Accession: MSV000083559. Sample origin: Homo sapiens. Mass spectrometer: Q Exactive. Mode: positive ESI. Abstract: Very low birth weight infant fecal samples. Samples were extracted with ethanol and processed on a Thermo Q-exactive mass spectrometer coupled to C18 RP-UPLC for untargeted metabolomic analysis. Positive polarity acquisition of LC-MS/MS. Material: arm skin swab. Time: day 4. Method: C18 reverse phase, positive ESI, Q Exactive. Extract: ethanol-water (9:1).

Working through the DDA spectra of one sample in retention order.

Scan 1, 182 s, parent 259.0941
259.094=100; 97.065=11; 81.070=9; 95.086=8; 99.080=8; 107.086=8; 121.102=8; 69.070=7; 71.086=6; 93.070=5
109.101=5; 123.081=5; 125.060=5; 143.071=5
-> Likely formula C13H16O4 ([M+Na]+, ion C13H16NaO4+). Confidence 0.90.
Peak formulas, by exact mass: m/z 259.094 C13H16NaO4+ (precursor) | m/z 143.071 C7H11O3+ loss of C6H5NaO | m/z 125.060 C7H9O2+ loss of C6H7NaO2 | m/z 109.101 C8H13+ loss of C5H3NaO4 | m/z 107.086 C8H11+ loss of C5H5NaO4 | m/z 99.080 C6H11O+ loss of C7H5NaO3 | m/z 97.065 C6H9O+ loss of C7H7NaO3 | m/z 95.086 C7H11+ loss of C6H5NaO4 | m/z 93.070 C7H9+ loss of C6H7NaO4 | m/z 81.070 C6H9+ loss of C7H7NaO4 | m/z 71.086 C5H11+ loss of C8H5NaO4 | m/z 69.070 C5H9+ loss of C8H7NaO4

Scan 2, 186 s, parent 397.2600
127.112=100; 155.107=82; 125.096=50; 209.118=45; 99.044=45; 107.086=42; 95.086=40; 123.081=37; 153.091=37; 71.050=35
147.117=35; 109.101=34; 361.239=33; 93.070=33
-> Ion formula C22H37O6+; adduct and structure open. Another ion of the same compound would help confirm this. Confidence 0.95.
Peak formulas, by exact mass: m/z 361.239 C22H33O4+ loss of 2 H2O | m/z 209.118 C12H17O3+ loss of C10H20O3 | m/z 155.107 C9H15O2+ | m/z 153.091 C9H13O2+ | m/z 147.117 C11H15+ | m/z 127.112 C8H15O+ | m/z 109.101 C8H13+ | m/z 107.086 C8H11+ | m/z 99.044 C5H7O2+ | m/z 95.086 C7H11+ | m/z 93.070 C7H9+ | m/z 71.050 C4H7O+

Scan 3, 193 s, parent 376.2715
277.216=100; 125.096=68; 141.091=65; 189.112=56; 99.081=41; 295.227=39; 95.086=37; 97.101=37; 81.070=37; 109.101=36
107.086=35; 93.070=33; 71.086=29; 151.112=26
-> Ion formula C19H38NO6+; adduct and structure open. Another ion of the same compound would help confirm this. Confidence 0.97.
Peak formulas, by exact mass: m/z 295.227 C18H31O3+ loss of CH7NO3 | m/z 277.216 C18H29O2+ loss of CH9NO4 | m/z 189.112 C9H17O4+ loss of C10H21NO2 | m/z 151.112 C10H15O+ | m/z 141.091 C8H13O2+ | m/z 109.101 C8H13+ | m/z 107.086 C8H11+ | m/z 99.081 C6H11O+ | m/z 97.101 C7H13+ | m/z 95.086 C7H11+ | m/z 93.070 C7H9+ | m/z 81.070 C6H9+ | m/z 71.086 C5H11+

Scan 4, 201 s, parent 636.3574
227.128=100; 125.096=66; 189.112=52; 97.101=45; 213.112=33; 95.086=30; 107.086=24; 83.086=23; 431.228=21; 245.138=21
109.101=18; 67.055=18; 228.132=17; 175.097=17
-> Likely formula C30H50O13 ([M+NH4]+, ion C30H54NO13+). Confidence 0.96.
Peak formulas, by exact mass: m/z 431.228 C21H35O9+ | m/z 245.138 C12H21O5+ | m/z 227.128 C12H19O4+ | m/z 213.112 C11H17O4+ | m/z 189.112 C9H17O4+ | m/z 175.097 C8H15O4+ | m/z 109.101 C8H13+ | m/z 107.086 C8H11+ | m/z 97.101 C7H13+ | m/z 95.086 C7H11+ | m/z 83.086 C6H11+ | m/z 67.055 C5H7+

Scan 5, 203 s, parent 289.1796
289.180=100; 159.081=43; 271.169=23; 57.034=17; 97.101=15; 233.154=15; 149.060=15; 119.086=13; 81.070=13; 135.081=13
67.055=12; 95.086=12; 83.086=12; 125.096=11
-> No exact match. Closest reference: FA 18:4;O ([M+H-H2O]+ 275.2006), shifted by +13.9793 (+O -H2). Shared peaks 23, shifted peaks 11. That gives C18H25O3+. The scaffold is a hypothesis.
Peak formulas, by exact mass: m/z 289.180 C18H25O3+ (precursor) | m/z 271.169 C18H23O2+ loss of H2O | m/z 233.154 C15H21O2+ loss of C3H4O | m/z 159.081 C11H11O+ loss of C7H14O2 | m/z 149.060 C9H9O2+ loss of C9H16O | m/z 135.081 C9H11O+ loss of C9H14O2 | m/z 119.086 C9H11+ loss of C9H14O3 | m/z 97.101 C7H13+ loss of C11H12O3 | m/z 95.086 C7H11+ loss of C11H14O3 | m/z 83.086 C6H11+ | m/z 81.070 C6H9+ | m/z 67.055 C5H7+ | m/z 57.034 C3H5O+

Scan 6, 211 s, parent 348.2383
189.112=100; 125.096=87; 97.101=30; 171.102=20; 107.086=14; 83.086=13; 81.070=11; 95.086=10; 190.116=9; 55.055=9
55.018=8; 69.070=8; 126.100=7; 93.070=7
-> Likely formula C17H30O6 ([M+NH4]+, ion C17H34NO6+). Confidence 0.95.
Peak formulas, by exact mass: m/z 189.112 C9H17O4+ loss of C8H17NO2 | m/z 171.102 C9H15O3+ loss of C8H19NO3 | m/z 107.086 C8H11+ | m/z 97.101 C7H13+ | m/z 95.086 C7H11+ | m/z 93.070 C7H9+ | m/z 83.086 C6H11+ | m/z 81.070 C6H9+ | m/z 69.070 C5H9+ | m/z 55.055 C4H7+ | m/z 55.018 C3H3O+

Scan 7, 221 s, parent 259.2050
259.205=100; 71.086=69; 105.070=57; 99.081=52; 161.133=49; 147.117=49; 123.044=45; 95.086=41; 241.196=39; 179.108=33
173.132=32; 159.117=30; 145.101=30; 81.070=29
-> Ion formula C18H27O+; adduct and structure open. Confidence 1.00.
Peak formulas, by exact mass: m/z 259.205 C18H27O+ (precursor) | m/z 241.196 C18H25+ loss of H2O | m/z 173.132 C13H17+ loss of C5H10O | m/z 161.133 C12H17+ loss of C6H10O | m/z 159.117 C12H15+ loss of C6H12O | m/z 147.117 C11H15+ loss of C7H12O | m/z 145.101 C11H13+ loss of C7H14O | m/z 105.070 C8H9+ loss of C10H18O | m/z 99.081 C6H11O+ loss of C12H16 | m/z 95.086 C7H11+ loss of C11H16O | m/z 81.070 C6H9+ loss of C12H18O | m/z 71.086 C5H11+ loss of C13H16O

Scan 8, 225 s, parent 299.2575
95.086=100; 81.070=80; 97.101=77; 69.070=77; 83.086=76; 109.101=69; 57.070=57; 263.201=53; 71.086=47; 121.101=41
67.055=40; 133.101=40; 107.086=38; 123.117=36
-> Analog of FA 18:1; mass difference +15.9949, +O. (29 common, 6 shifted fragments) Likely C18H34O3, observed as [M+H]+. Probably an extra oxygen (hydroxylated or oxidized form); the site is not known. Treat the relationship as a lead only.
Peak formulas, by exact mass: m/z 133.101 C10H13+ loss of C8H22O3 | m/z 123.117 C9H15+ loss of C9H20O3 | m/z 109.101 C8H13+ loss of C10H22O3 | m/z 107.086 C8H11+ loss of C10H24O3 | m/z 97.101 C7H13+ | m/z 95.086 C7H11+ | m/z 83.086 C6H11+ | m/z 81.070 C6H9+ | m/z 71.086 C5H11+ | m/z 69.070 C5H9+ | m/z 67.055 C5H7+ | m/z 57.070 C4H9+

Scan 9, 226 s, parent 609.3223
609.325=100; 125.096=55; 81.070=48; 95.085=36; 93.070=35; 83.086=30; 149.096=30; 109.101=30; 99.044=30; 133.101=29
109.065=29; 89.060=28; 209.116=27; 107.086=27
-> Likely formula C30H50O11 ([M+Na]+, ion C30H50NaO11+). Another ion of the same compound would help confirm this. Confidence 0.92.
Peak formulas, by exact mass: m/z 609.325 C30H50NaO11+ (precursor) | m/z 149.096 C10H13O+ | m/z 133.101 C10H13+ | m/z 109.101 C8H13+ | m/z 109.065 C7H9O+ | m/z 107.086 C8H11+ | m/z 99.044 C5H7O2+ | m/z 95.085 C7H11+ | m/z 93.070 C7H9+ | m/z 89.060 C4H9O2+ | m/z 83.086 C6H11+ | m/z 81.070 C6H9+

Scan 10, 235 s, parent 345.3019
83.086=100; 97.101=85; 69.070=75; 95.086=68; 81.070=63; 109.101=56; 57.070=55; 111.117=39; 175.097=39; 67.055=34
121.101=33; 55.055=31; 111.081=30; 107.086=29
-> Likely formula C20H40O4 ([M+H]+, ion C20H41O4+). Class: Fatty Acyls. Confidence 0.98.
Peak formulas, by exact mass: m/z 175.097 C8H15O4+ loss of C12H26 | m/z 111.117 C8H15+ | m/z 111.081 C7H11O+ | m/z 109.101 C8H13+ | m/z 107.086 C8H11+ | m/z 97.101 C7H13+ | m/z 95.086 C7H11+ | m/z 83.086 C6H11+ | m/z 81.070 C6H9+ | m/z 69.070 C5H9+ | m/z 67.055 C5H7+ | m/z 57.070 C4H9+ | m/z 55.055 C4H7+

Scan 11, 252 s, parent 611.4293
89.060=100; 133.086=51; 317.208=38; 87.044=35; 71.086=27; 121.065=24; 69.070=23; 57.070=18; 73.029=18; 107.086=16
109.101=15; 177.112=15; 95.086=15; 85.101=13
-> Ion formula C36H60NaO6+; adduct and structure open. Another ion of the same compound would help confirm this. Confidence 0.93.
Peak formulas, by exact mass: m/z 317.208 C18H30NaO3+ | m/z 121.065 C8H9O+ | m/z 109.101 C8H13+ | m/z 107.086 C8H11+ | m/z 95.086 C7H11+ | m/z 87.044 C4H7O2+ | m/z 85.101 C6H13+ | m/z 73.029 C3H5O2+ | m/z 71.086 C5H11+ | m/z 69.070 C5H9+ | m/z 57.070 C4H9+

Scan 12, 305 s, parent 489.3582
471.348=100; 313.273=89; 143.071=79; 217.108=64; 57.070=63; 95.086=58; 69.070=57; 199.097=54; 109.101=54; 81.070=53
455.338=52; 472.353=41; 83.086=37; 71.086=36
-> Ion formula probably C30H49O5+. Confidence 0.59.
Peak formulas, by exact mass: m/z 471.348 C30H47O4+ loss of H2O | m/z 313.273 C19H37O3+ loss of C11H12O2 | m/z 217.108 C10H17O5+ | m/z 199.097 C10H15O4+ | m/z 143.071 C7H11O3+ | m/z 109.101 C8H13+ | m/z 95.086 C7H11+ | m/z 83.086 C6H11+ | m/z 81.070 C6H9+ | m/z 71.086 C5H11+ | m/z 69.070 C5H9+ | m/z 57.070 C4H9+

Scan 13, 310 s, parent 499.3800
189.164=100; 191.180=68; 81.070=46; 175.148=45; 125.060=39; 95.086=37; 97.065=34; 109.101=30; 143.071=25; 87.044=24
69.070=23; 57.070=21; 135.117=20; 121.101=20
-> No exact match. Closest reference: Katonic acid methyl ester, COC(=O)C1(C)CCC2(C)CCC3(C)C(=CCC4C5(C)CCC(O)C(C)(C)C5CCC43C)C2C1 ([M+H-H2O]+ 453.3727), shifted by +46.0055 (+CH2O2). (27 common, 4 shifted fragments) Ion formula C32H51O4+. The scaffold is a hypothesis.
Peak formulas, by exact mass: m/z 191.180 C14H23+ | m/z 189.164 C14H21+ | m/z 175.148 C13H19+ | m/z 135.117 C10H15+ | m/z 125.060 C7H9O2+ | m/z 109.101 C8H13+ | m/z 95.086 C7H11+ | m/z 81.070 C6H9+ | m/z 69.070 C5H9+ | m/z 57.070 C4H9+

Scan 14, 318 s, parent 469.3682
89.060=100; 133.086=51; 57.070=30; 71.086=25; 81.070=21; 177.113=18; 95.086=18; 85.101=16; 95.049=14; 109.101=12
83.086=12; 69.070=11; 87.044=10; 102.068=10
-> Ion formula C31H49O3+; adduct and structure open. Another ion of the same compound would help confirm this. Confidence 0.93.
Peak formulas, by exact mass: m/z 109.101 C8H13+ | m/z 95.086 C7H11+ | m/z 95.049 C6H7O+ | m/z 87.044 C4H7O2+ | m/z 85.101 C6H13+ | m/z 83.086 C6H11+ | m/z 81.070 C6H9+ | m/z 71.086 C5H11+ | m/z 69.070 C5H9+ | m/z 57.070 C4H9+

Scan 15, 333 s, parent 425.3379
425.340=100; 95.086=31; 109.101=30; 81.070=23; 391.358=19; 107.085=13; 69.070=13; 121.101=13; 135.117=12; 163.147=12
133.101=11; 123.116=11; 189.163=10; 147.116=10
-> Ion C24H45N2O4+; neutral C24H44N2O4, RDBE 4; structure open.
Peak formulas, by exact mass: m/z 425.340 C24H45N2O4+ (precursor) | m/z 189.163 C14H21+ | m/z 163.147 C12H19+ | m/z 147.116 C11H15+ | m/z 135.117 C10H15+ | m/z 133.101 C10H13+ | m/z 123.116 C9H15+ | m/z 109.101 C8H13+ | m/z 107.085 C8H11+ | m/z 95.086 C7H11+ | m/z 81.070 C6H9+ | m/z 69.070 C5H9+

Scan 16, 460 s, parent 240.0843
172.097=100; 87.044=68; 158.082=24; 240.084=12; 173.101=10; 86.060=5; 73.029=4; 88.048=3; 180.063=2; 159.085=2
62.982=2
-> Ion formula C9H15NNaO5+; adduct and structure open. Another ion of the same compound would help confirm this. Confidence 0.96.
Peak formulas, by exact mass: m/z 240.084 C9H15NNaO5+ (precursor) | m/z 172.097 C8H14NO3+ loss of CHNaO2 | m/z 158.082 C7H12NO3+ loss of C2H3NaO2 | m/z 87.044 C4H7O2+ loss of C5H8NNaO3 | m/z 86.060 C4H8NO+ loss of C5H7NaO4 | m/z 73.029 C3H5O2+ loss of C6H10NNaO3

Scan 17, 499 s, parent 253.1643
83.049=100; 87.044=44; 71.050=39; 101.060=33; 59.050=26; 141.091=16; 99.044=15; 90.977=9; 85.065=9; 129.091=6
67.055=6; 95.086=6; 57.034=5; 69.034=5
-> Likely formula C11H24O6 ([M+H]+, ion C11H25O6+). Confidence 0.90.
Peak formulas, by exact mass: m/z 141.091 C8H13O2+ loss of C3H12O4 | m/z 129.091 C7H13O2+ loss of C4H12O4 | m/z 101.060 C5H9O2+ loss of C6H16O4 | m/z 99.044 C5H7O2+ loss of C6H18O4 | m/z 95.086 C7H11+ loss of C4H14O6 | m/z 87.044 C4H7O2+ loss of C7H18O4 | m/z 85.065 C5H9O+ loss of C6H16O5 | m/z 83.049 C5H7O+ loss of C6H18O5 | m/z 71.050 C4H7O+ loss of C7H18O5 | m/z 69.034 C4H5O+ loss of C7H20O5 | m/z 67.055 C5H7+ loss of C6H18O6 | m/z 59.050 C3H7O+ loss of C8H18O5 | m/z 57.034 C3H5O+ loss of C8H20O5
Ranked candidates for C11H24O6 [M+H]+: CC(O)COCC(CO)(CO)COCC(C)O (in silico): 0.15 | other: 0.85
